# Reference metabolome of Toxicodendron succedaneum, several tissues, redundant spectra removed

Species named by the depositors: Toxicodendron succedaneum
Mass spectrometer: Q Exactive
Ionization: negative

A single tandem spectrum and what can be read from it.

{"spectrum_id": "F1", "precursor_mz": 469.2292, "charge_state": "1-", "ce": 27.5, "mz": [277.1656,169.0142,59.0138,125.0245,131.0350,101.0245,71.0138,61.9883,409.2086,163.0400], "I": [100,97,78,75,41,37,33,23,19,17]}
Ion formula C20H37O12-; adduct and structure open.
Peaks: 59.0138 C2H3O2- | 71.0138 C3H3O2- | 101.0245 C4H5O3- | 125.0245 C6H5O3- | 131.0350 C5H7O4- | 163.0400 C9H7O3- | 169.0142 C7H5O5- | 277.1656 C13H25O6- | 409.2086 C18H33O10-
